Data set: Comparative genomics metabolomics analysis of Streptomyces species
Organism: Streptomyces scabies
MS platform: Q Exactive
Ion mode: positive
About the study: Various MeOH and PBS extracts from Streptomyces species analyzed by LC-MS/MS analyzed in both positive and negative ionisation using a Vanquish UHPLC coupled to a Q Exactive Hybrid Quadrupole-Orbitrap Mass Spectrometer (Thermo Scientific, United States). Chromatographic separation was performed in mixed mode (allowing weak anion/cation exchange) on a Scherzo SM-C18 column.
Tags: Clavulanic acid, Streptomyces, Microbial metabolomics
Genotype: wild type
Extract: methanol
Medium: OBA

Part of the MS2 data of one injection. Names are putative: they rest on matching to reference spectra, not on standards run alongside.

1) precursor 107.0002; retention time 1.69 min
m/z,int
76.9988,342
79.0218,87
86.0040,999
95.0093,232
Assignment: Unassigned.

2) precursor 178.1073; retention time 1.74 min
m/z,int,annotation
70.0658,401,C4H8N+
71.0498,428,C4H7O+
73.0290,164,C3H5O2+
88.0762,150,C4H10NO+ loss of C3H6O3
90.0554,146,C3H8NO2+ loss of C4H8O2
106.0866,155,C4H12NO2+ loss of C3H4O2
112.0761,40,C6H10NO+ loss of CH6O3
116.0055,60,
130.0864,393,C6H12NO2+ loss of CH4O2
132.0654,26,
142.0863,68,C7H12NO2+ loss of 2 H2O
160.0612,26,
160.0968,999,C7H14NO3+ loss of H2O
178.1071,78,C7H16NO4+ (precursor)
Assignment: Ion C7H16NO4+, likely [M+H]+ of C7H15NO4; structure open.

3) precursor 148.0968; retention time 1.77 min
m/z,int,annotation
70.0658,757,C4H8N+ loss of C2H6O3
71.0498,843,C4H7O+ loss of C2H7NO2
73.0290,37,
76.0763,207,C3H10NO+ loss of C3H4O2
84.0450,22,
88.0762,201,C4H10NO+ loss of C2H4O2
100.0761,558,C5H10NO+ loss of CH4O2
102.0553,35,
106.0866,185,C4H12NO2+ loss of C2H2O
112.0760,87,C6H10NO+ loss of 2 H2O
118.0019,39,
130.0864,999,C6H12NO2+ loss of H2O
148.0967,78,C6H14NO3+ (precursor)
Assignment: Composition C6H14NO3+; not identified further.

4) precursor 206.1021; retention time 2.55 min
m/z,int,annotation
70.0658,783,C4H8N+
71.0498,722,C4H7O+
72.0451,62,C3H6NO+
73.0291,164,C3H5O2+
88.0762,341,C4H10NO+
90.0555,225,C3H8NO2+
99.0446,60,C5H7O2+
116.0709,80,C5H10NO2+ loss of C3H6O3
117.0549,150,C5H9O3+ loss of C3H7NO2
134.0813,832,C5H12NO3+ loss of C3H4O2
142.0863,203,C7H12NO2+ loss of CH2O2 + H2O
160.0968,999,C7H14NO3+ loss of CH2O2
188.0920,219,C8H14NO4+ loss of H2O
206.1048,420,C8H16NO5+ (precursor)
Assignment: Ion C8H16NO5+, likely [M+H]+ of C8H15NO5; structure open.

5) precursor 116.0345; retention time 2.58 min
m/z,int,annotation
70.0294,262,C3H4NO+ loss of CH2O2
70.0658,211,
71.0134,118,C3H3O2+ loss of CH3NO
74.9382,31,
76.9988,31,
86.0041,128,
92.9486,23,
93.0371,69,
95.0093,33,
98.0241,200,C4H4NO2+ loss of H2O
99.0080,999,C4H3O3+ loss of NH3
116.0344,604,C4H6NO3+ (precursor)
Assignment: Ion C4H6NO3+, likely [M+H]+ of C4H5NO3; structure open.
Chance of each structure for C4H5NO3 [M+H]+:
  Maleamic acid, NC(=O)C=CC(=O)O, p=0.35
  1H-pyrrole-2,3,5-triol, Oc1cc(O)c(O)[nH]1, p=0.04
  4-hydroxy-2-oxobut-3-enamide, NC(=O)C(=O)C=CO, p=0.04
  none of these, p=0.57

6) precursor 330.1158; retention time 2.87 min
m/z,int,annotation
70.0658,16,
83.0109,122,C2H4NaO2+
113.0212,147,C3H6NaO3+
126.0552,20,C6H8NO2+
138.0551,85,C7H8NO2+
144.0656,24,C6H10NO3+
148.0370,54,C6H7NNaO2+
208.0581,475,C8H11NNaO4+
226.0685,90,C8H13NNaO5+
231.0973,12,
240.0848,21,C9H15NNaO5+ loss of C3H6O3
258.0947,183,C9H17NNaO6+ loss of C3H4O2
298.0895,460,C11H17NNaO7+ loss of CH4O
330.1159,999,C12H21NNaO8+ (precursor)
Assignment: Ion C12H21NNaO8+, likely [M+Na]+ of C12H21NO8; structure open.
Chance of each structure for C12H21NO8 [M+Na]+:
  COC1OC(CO)C(O)C(OC(C)C(=O)O)C1NC(C)=O, p=0.49
  none of these, p=0.51

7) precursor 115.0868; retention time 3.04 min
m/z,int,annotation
70.0658,999,C4H8N+ loss of CH3NO
88.9689,22,
95.0258,36,
97.0654,30,
97.0764,65,C5H9N2+ loss of H2O
104.0309,25,
115.0868,223,C5H11N2O+ (precursor)
Assignment: Composition C5H11N2O+; not identified further.
Chance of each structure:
  3-aminopiperidin-2-one, NC1CCCNC1=O as [M+H]+, p=0.09
  Ornithine, NCCCC(N)C(=O)O as [M+H-H2O]+, p=0.09
  none of these, p=0.82

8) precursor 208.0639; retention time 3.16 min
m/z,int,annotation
74.0243,71,C2H4NO2+
75.0269,31,
86.0606,54,C4H8NO+
91.0549,30,
98.0605,556,C5H8NO+
102.0554,43,C4H8NO2+
119.0857,106,
144.0656,999,C6H10NO3+ loss of CH4OS
147.1168,31,
149.0602,37,
150.0549,141,
166.0533,62,C5H12NO3S+ loss of C2H2O
184.9559,30,
191.1070,42,
Assignment: Ion C7H14NO4S+, likely [M+H]+ of C7H13NO4S; structure open.
Chance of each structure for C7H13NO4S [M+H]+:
  N-Acetylmethionine sulfoxide, CC(=O)NC(CCS(C)=O)C(=O)O, p=0.33
  none of these, p=0.67

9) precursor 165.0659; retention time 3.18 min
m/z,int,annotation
81.0453,50,C4H5N2+ loss of C4H4O2
92.0499,23,C6H6N+ loss of C2H3NO2
94.0656,15,C6H8N+ loss of C2HNO2
109.0763,165,C6H9N2+ loss of C2O2
119.0606,129,C7H7N2+ loss of CH2O2
121.0761,11,C7H9N2+ loss of CO2
122.0547,9,
137.0118,10,
137.0598,12,
137.0710,23,C7H9N2O+ loss of CO
147.0552,71,C8H7N2O+ loss of H2O
150.0744,10,
163.0817,12,
165.0660,999,C8H9N2O2+ (precursor)
Assignment: Composition C8H9N2O2+; not identified further.

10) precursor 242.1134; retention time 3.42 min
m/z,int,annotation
80.0502,23,
83.0611,52,C4H7N2+
134.0714,23,
136.0870,21,
164.0819,672,C8H10N3O+ loss of C2H6O3
210.0873,999,C9H12N3O3+ loss of CH4O
242.1140,357,C10H16N3O4+ (precursor)
Assignment: Ion C10H16N3O4+, likely [M+H]+ of C10H15N3O4; structure open.

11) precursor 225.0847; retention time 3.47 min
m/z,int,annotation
81.0706,28,C6H9+
84.9603,42,
86.0969,15,
95.0860,32,C7H11+
102.9701,14,
112.0372,163,C3H7NNaO2+
135.0535,30,C5H8N2NaO+ loss of C3H6O3
137.0693,18,C5H10N2NaO+ loss of C3H4O3
154.0475,453,C5H9NNaO3+ loss of C3H5NO
165.0070,13,
207.0734,32,C8H12N2NaO3+ loss of H2O
207.1141,24,
213.8530,13,
225.0848,999,C8H14N2NaO4+ (precursor)
Assignment: Ion C8H14N2NaO4+, likely [M+Na]+ of C8H14N2O4; structure open.
Chance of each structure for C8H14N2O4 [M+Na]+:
  Hydroxyprolyl-Alanine, CC(NC(=O)C1CC(O)CN1)C(=O)O, p=0.11
  2-[[(2S)-2-acetamidopropanoyl]amino]propanoic acid, CC(=O)NC(C)C(=O)NC(C)C(=O)O, p=0.11
  none of these, p=0.78

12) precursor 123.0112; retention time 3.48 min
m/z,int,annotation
77.0062,175,C2H5OS+ loss of CH2O2
79.0548,33,
80.0500,27,
81.0705,23,
95.0496,172,
105.0008,999,C3H5O2S+ loss of H2O
106.0737,22,
123.0113,52,C3H7O3S+ (precursor)
Assignment: Ion C3H7O3S+, likely [M+H]+ of C3H6O3S; structure open.

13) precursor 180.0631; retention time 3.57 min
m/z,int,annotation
84.9602,72,
94.0656,87,C6H8N+ loss of CH3NaO3
108.0448,62,C6H6NO+ loss of CH5NaO2
122.0604,999,C7H8NO+ loss of H3NaO2
126.0551,74,C6H8NO2+ loss of CH3NaO
136.0759,148,
137.0713,62,
140.0707,187,C7H10NO2+ loss of HNaO
154.0974,56,
158.9538,132,
159.0073,179,
164.0170,61,
164.0705,175,
164.1069,480,
Assignment: Composition C7H11NNaO3+; not identified further. Another ion of the same compound would help confirm this.

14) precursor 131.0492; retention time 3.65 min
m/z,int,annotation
71.9300,148,
72.9378,46,
89.9403,53,
90.9482,32,
95.0496,37,
103.0546,999,C8H7+ loss of CO
107.9507,128,
125.9611,244,
131.0492,22,C9H7O+ (precursor)
Assignment: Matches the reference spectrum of Cinnamic acid. Formula C9H8O2, ion [M+H-H2O]+, structure O=C(O)C=Cc1ccccc1.

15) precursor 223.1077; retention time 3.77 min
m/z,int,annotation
74.0607,224,C3H8NO+
94.0657,32,
122.0603,138,C7H8NO+
150.0551,999,C8H8NO2+ loss of C3H7NO
191.0816,36,
205.0973,25,
223.1077,650,C11H15N2O3+ (precursor)
Assignment: Ion C11H15N2O3+, likely [M+H]+ of C11H14N2O3; structure open.

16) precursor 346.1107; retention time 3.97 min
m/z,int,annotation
72.0811,11,
84.9598,9,
86.0970,13,
158.0124,11,
185.1642,12,
214.0387,28,
224.0532,35,C8H11NNaO5+
232.0506,11,
242.0340,46,
256.0791,212,C9H15NNaO6+ loss of C3H6O3
260.0450,22,
274.0601,18,
274.0896,347,C9H17NNaO7+ loss of C3H4O2
346.1109,999,C12H21NNaO9+ (precursor)
Assignment: Ion C12H21NNaO9+, likely [M+Na]+ of C12H21NO9; structure open. Class: Organooxygen compounds.

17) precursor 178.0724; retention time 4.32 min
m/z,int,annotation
91.0548,22,
106.0405,21,C5H4N3+ loss of C2H4N2O
119.0494,32,
132.0806,8,
133.0510,286,C6H5N4+ loss of CH3NO
135.0665,14,C6H7N4+ loss of HNCO
136.0618,32,C5H6N5+ loss of C2H2O
137.0459,11,
151.0614,41,C6H7N4O+ loss of HCN
160.0758,16,
165.0407,6,
172.9407,12,
178.0724,999,C7H8N5O+ (precursor)
Assignment: Ion C7H8N5O+, likely [M+H]+ of C7H7N5O; structure open.
Chance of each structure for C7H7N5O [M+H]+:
  2-Amino-4-hydroxypteridine, Cc1cnc2[nH]c(=N)nc(O)c2n1, p=0.10
  2-(methylamino)-1H-pteridin-4-one, CNc1nc(=O)c2nccnc2[nH]1, p=0.05
  none of these, p=0.85

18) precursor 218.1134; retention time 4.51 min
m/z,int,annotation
72.0450,237,C3H6NO+
88.0399,141,C3H6NO2+
95.0610,104,C5H7N2+
96.0448,120,C5H6NO+
105.0663,361,C3H9N2O2+
114.0553,999,C5H8NO2+
141.0658,611,C6H9N2O2+ loss of C2H7NO2
142.0500,668,C6H8NO3+ loss of C2H8N2O
171.0767,87,C7H11N2O3+ loss of CH5NO
172.0970,121,
194.9423,144,
200.1038,270,C8H14N3O3+ loss of H2O
201.0867,120,C8H13N2O4+ loss of NH3
218.1165,146,C8H16N3O4+ (precursor)
Assignment: Ion C8H16N3O4+, likely [M+H]+ of C8H15N3O4; structure open.

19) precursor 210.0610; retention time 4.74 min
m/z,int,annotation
70.0659,169,
88.0762,526,
95.0860,190,
100.0763,114,
109.1015,107,
111.0016,128,
123.0113,695,
129.0184,999,C5H5O4+ loss of CH7NO3
139.0028,304,
147.0289,483,C5H7O5+ loss of CH5NO2
157.0134,434,C6H5O5+ loss of 2 H2O + NH3
166.0530,98,
186.9684,212,
192.1017,136,
Assignment: Composition C6H12NO7+; not identified further.

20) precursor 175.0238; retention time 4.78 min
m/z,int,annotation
87.0083,124,C3H3O3+ loss of C3H4O3
111.0080,496,C5H3O3+ loss of CH2O2 + H2O
115.0028,104,C4H3O4+ loss of C2H4O2
115.0395,27,
129.0184,999,C5H5O4+ loss of CH2O2
139.0027,801,
157.0133,187,C6H5O5+ loss of H2O
Assignment: Composition C6H7O6+; not identified further.
Chance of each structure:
  Citric acid, O=C(O)CC(O)(CC(=O)O)C(=O)O as [M+H-H2O]+, p=0.43
  Aconitic acid, O=C(O)C=C(CC(=O)O)C(=O)O as [M+H]+, p=0.08
  none of these, p=0.49
